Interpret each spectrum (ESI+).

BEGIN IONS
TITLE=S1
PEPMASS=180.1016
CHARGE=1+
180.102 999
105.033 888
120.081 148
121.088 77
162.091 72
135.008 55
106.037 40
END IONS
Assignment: The ion is C10H14NO2+. Possibly formed in the source. tR 3.9 min.

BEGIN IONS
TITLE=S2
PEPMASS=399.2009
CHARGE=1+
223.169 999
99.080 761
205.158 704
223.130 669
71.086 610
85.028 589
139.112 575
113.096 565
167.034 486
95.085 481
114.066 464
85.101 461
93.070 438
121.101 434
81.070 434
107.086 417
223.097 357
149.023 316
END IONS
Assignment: The ion is C20H31O8+. tR 3.8 min.

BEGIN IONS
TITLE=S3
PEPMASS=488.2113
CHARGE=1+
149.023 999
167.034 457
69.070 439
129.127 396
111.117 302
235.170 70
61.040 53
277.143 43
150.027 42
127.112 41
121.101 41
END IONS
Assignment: Ion C22H34NO11+, likely [M+NH4]+ of C22H30O11; structure open. tR 3.8 min.

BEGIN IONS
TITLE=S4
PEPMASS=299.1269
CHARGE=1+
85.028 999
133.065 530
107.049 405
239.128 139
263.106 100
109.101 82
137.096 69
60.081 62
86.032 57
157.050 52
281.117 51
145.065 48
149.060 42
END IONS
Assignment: The ion is C18H19O4+. tR 3.5 min.

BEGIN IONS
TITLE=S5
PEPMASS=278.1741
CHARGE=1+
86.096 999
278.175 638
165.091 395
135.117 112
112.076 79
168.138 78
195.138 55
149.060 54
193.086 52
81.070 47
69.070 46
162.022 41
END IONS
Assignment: Best ion formula, uncertain: C16H24NO3+. tR 3.6 min.

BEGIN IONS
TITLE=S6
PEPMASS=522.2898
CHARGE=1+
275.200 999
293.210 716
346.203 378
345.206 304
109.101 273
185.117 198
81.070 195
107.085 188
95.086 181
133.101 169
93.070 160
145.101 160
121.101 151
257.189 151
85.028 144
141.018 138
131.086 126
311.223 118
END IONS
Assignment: Ion C24H44NO11+, likely [M+NH4]+ of C24H40O11; structure open. tR 3.8 min.

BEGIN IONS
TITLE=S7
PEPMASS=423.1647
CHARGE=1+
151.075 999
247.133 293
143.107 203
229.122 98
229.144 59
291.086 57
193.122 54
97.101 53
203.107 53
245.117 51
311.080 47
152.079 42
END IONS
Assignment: The ion is C21H27O9+. tR 3.6 min.

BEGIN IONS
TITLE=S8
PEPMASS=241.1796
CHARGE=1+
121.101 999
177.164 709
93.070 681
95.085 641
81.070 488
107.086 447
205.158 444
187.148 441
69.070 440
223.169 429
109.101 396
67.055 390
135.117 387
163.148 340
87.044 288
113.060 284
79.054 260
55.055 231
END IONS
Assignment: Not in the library, but it fragments like 2-(7-hydroxy-6-methyloctyl)-2H-furan-5-one (CC(O)C(C)CCCCCC1C=CC(=O)O1) offset by +14.0157 = +CH2. 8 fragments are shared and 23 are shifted. Ion C14H25O3+, neutral C14H24O3. The formula is firmer than the structure. tR 4.0 min.

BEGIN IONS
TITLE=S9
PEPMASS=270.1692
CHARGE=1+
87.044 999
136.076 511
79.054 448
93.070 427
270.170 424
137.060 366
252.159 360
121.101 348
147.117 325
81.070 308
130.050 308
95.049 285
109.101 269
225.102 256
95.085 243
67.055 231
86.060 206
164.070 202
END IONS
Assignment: Ion C14H24NO4+, likely [M+H]+ of C14H23NO4; structure open. tR 3.5 min.

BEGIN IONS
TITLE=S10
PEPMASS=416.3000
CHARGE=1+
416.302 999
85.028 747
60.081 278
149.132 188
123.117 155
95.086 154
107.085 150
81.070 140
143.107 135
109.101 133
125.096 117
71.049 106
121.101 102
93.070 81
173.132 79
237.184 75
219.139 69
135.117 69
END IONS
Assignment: CAR 15:1;O2, C22H41NO6, [M+H]+; acylcarnitine by its class-specific fragments. tR 3.6 min.

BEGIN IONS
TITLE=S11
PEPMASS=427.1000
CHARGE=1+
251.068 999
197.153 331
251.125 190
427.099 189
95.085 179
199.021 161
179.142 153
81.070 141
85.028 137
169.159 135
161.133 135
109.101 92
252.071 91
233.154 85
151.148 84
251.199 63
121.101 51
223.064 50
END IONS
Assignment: Ion C20H20NaO9+, likely [M+Na]+ of C20H20O9; structure open. tR 3.7 min.
Chance of each structure for C20H20O9 [M+Na]+: Resveratrol-3-O-glucuronide, O=C(O)C1OC(Oc2cc(O)cc(C=Cc3ccc(O)cc3)c2)C(O)C(O)C1O, p=0.08; Resveratrol 4'-O-glucuronide, O=C(O)C1OC(Oc2ccc(C=Cc3cc(O)cc(O)c3)cc2)C(O)C(O)C1O, p=0.05; none of these, p=0.87

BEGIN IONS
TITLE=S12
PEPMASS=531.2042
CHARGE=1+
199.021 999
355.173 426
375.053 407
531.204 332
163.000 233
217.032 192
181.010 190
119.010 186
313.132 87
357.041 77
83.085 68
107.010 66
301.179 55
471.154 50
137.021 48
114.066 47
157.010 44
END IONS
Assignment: Ion C22H36NaO13+, likely [M+Na]+ of C22H36O13; structure open. tR 3.7 min.

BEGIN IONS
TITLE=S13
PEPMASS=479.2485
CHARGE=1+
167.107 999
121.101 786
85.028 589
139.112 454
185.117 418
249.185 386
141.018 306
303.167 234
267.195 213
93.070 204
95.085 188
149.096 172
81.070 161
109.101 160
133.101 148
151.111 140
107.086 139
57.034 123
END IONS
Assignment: Ion C22H39O11+, likely [M+H]+ of C22H38O11; structure open. tR 3.7 min.

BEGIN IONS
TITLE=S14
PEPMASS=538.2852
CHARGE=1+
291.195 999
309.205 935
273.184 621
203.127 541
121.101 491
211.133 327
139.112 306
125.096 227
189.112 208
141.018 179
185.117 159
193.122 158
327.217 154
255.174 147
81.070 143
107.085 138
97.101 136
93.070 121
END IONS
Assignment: Ion C24H44NO12+, likely [M+NH4]+ of C24H40O12; structure open. tR 3.7 min.

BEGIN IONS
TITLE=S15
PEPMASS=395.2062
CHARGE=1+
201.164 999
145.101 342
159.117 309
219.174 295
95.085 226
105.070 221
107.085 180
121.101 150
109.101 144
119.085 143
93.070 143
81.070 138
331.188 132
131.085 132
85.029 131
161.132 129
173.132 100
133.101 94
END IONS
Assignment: Best ion formula, uncertain: C21H31O7+. tR 4.0 min.

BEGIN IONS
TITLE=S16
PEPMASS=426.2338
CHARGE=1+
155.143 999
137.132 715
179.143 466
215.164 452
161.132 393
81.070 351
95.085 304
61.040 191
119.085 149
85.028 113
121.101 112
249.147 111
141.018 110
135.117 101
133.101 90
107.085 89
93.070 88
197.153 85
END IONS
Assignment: Ion C18H36NO10+, likely [M+NH4]+ of C18H32O10; structure open. tR 4.0 min.

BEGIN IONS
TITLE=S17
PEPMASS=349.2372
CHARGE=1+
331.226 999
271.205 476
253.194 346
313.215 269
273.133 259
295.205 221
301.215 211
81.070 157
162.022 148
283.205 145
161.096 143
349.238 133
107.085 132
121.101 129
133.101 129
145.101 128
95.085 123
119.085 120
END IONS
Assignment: The ion is C21H33O4+. Likely class: Steroids and steroid derivatives. tR 3.6 min.

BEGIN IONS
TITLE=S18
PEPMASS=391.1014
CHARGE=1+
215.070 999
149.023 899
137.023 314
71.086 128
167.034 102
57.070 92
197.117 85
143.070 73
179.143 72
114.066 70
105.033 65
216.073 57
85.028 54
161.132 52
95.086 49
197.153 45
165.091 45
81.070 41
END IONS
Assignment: Ion C19H19O9+, likely [M+H]+ of C19H18O9; structure open. tR 3.7 min.

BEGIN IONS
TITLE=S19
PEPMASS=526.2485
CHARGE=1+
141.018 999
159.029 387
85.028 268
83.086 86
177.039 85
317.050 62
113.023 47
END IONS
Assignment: Ion C22H40NO13+, likely [M+NH4]+ of C22H36O13; structure open. tR 3.7 min.

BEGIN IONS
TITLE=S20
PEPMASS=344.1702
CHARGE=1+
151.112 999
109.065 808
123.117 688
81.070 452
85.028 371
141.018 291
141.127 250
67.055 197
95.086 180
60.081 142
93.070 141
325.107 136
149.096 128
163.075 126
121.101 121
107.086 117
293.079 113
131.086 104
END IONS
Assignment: Ion C16H26NO7+, likely [M+NH4]+ of C16H22O7; structure open. tR 3.9 min.

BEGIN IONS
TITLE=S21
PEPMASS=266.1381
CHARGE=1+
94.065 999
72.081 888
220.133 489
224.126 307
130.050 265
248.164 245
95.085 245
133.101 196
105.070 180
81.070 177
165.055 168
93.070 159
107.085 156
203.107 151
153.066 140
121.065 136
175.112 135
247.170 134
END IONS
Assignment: The ion is C14H20NO4+. tR 3.8 min.

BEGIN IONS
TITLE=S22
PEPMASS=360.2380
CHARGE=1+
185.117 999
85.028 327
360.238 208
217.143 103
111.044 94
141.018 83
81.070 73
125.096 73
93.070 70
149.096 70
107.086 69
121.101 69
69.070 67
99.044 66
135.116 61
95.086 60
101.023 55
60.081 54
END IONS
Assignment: The ion is C18H34NO6+. tR 3.5 min.

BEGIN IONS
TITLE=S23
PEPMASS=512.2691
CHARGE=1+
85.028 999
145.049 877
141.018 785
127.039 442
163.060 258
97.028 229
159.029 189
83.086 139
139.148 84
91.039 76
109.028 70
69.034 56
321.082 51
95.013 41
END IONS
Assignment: Ion C22H42NO12+, likely [M+NH4]+ of C22H38O12; structure open. tR 3.7 min.

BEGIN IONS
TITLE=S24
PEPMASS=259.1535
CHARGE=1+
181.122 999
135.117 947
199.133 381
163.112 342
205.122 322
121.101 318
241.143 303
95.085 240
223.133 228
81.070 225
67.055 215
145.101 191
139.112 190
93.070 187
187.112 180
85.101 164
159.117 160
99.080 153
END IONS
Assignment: Ion C13H23O5+, likely [M+H]+ of C13H22O5; structure open. tR 3.8 min.
Chance of each structure for C13H22O5 [M+H]+: 7-[(2R,5R)-5-(carboxymethyl)oxolan-2-yl]heptanoic acid, O=C(O)CCCCCCC1CCC(CC(=O)O)O1, p=0.38; none of these, p=0.62

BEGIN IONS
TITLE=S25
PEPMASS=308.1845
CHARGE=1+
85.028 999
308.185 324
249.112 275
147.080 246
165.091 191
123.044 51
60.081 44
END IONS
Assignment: The ion is C17H26NO4+. tR 3.7 min.

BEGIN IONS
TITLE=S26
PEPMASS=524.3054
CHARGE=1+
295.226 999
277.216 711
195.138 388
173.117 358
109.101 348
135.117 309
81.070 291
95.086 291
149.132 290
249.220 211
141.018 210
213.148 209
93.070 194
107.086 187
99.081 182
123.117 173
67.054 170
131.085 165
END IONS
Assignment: Ion C24H46NO11+, likely [M+NH4]+ of C24H42O11; structure open. tR 4.0 min.

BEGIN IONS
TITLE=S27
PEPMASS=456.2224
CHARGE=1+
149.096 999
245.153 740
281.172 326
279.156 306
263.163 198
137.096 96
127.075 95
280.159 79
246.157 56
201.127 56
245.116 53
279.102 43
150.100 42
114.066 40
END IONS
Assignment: Ion C22H34NO9+, likely [M+NH4]+ of C22H30O9; structure open. tR 3.9 min.

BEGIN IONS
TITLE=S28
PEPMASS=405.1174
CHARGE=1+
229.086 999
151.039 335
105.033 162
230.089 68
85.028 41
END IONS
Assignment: Ion C20H21O9+, likely [M+H]+ of C20H20O9; structure open. tR 3.7 min.
Chance of each structure for C20H20O9 [M+H]+: COc1ccc(C(=O)c2ccccc2)c(OC2OC(C(=O)O)C(O)C(O)C2O)c1 (in silico), p=0.20; none of these, p=0.80

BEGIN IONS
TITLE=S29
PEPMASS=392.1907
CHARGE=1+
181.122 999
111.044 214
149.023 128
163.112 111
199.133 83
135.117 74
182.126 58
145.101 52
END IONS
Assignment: Ion C17H30NO9+, likely [M+NH4]+ of C17H26O9; structure open. tR 3.8 min.

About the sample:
Organism or sample type: Homo sapiens
Mass spectrometer: Q Exactive
Material: urine
Method: C18 RP-UHPLC, positive mode, Q Exactive
Data set: IIN - Seed Urine Data
